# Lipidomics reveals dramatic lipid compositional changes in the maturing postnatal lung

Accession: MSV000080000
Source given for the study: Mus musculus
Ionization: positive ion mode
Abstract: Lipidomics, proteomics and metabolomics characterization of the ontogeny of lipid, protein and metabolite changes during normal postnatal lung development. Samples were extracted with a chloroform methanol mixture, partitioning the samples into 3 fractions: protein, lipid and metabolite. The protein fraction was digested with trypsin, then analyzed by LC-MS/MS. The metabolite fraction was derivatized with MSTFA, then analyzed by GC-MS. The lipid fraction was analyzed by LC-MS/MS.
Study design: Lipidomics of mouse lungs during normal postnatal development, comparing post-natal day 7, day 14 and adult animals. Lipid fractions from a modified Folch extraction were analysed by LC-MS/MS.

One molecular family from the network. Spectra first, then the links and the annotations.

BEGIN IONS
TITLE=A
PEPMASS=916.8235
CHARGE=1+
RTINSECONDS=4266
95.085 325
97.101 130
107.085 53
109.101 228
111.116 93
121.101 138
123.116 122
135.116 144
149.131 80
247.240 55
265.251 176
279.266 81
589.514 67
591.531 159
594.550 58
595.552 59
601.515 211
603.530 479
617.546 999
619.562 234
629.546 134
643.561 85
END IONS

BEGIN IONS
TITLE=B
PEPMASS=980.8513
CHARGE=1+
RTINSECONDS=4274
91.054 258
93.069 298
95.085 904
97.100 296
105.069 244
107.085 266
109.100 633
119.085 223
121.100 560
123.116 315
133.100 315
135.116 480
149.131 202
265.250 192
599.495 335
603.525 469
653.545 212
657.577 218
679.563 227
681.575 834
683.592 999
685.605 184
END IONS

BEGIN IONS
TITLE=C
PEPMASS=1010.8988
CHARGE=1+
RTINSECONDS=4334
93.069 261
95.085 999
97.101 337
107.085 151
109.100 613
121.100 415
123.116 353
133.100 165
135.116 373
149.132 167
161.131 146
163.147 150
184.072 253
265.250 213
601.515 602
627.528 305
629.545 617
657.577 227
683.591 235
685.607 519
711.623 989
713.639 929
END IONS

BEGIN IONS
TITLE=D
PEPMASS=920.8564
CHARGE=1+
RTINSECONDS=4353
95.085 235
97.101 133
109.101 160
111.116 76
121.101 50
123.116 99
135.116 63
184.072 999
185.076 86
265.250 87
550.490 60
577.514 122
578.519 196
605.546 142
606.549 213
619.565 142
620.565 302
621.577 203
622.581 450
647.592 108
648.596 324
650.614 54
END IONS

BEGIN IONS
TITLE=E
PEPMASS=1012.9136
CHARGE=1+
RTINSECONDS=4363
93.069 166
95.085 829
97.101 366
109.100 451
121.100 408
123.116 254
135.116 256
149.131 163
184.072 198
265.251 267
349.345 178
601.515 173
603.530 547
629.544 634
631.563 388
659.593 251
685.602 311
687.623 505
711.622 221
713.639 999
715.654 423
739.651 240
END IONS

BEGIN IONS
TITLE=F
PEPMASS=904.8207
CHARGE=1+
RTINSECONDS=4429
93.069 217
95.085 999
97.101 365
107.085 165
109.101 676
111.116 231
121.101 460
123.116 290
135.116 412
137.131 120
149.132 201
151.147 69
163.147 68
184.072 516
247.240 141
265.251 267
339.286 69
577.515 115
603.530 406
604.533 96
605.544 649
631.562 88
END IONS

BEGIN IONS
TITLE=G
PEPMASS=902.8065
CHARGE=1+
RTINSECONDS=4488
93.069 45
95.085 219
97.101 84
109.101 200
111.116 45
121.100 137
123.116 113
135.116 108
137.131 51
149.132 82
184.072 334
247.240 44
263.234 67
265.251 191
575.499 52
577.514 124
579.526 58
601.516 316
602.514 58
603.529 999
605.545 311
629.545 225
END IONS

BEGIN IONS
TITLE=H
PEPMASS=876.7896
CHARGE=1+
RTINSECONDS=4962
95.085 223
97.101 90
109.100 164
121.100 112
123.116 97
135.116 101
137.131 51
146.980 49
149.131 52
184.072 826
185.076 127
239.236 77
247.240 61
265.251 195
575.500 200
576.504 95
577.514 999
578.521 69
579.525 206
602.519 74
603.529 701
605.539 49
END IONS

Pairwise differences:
G vs H: delta m/z 26.017, +C2H2
C vs G: delta m/z 108.092, +C8H12
F vs G: delta m/z 2.014, +H2
D vs G: delta m/z 18.050, +CH6
E vs C: delta m/z 2.015, +H2
C vs B: delta m/z 30.047, +C2H6
E vs A: delta m/z 96.090, +C7H12

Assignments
G: Lipid: TG 54:3 (C57H104O6, [M+NH4]+).
H: Level 3: TG 52:2 | C55H102O6 | [M+NH4]+.
C: Assigned ions: 713.639 C47H85O4+, 711.623 C47H83O4+, 95.085 C7H11+. Level 3: TG 62:5 | C65H116O6 | [M+NH4]+.
F: Fragment formulas: 605.544 C39H73O4+, 603.530 C39H71O4+, 135.116 C10H15+, 121.101 C9H13+, 109.101 C8H13+, 95.085 C7H11+. [M+NH4]+ of TG 54:2, C57H106O6 (rule-based lipid annotation).
D: [M+NH4]+ of TG 55:1, C58H110O6 (rule-based lipid annotation).
E: Peaks explained: 713.639 C47H85O4+, 95.085 C7H11+. Lipid: TG 62:4 (C65H118O6, [M+NH4]+).
B: triacylglycerol; TG 60:6; C63H110O6; [M+NH4]+.
A: triacylglycerol; TG 55:3; C58H106O6; [M+NH4]+.
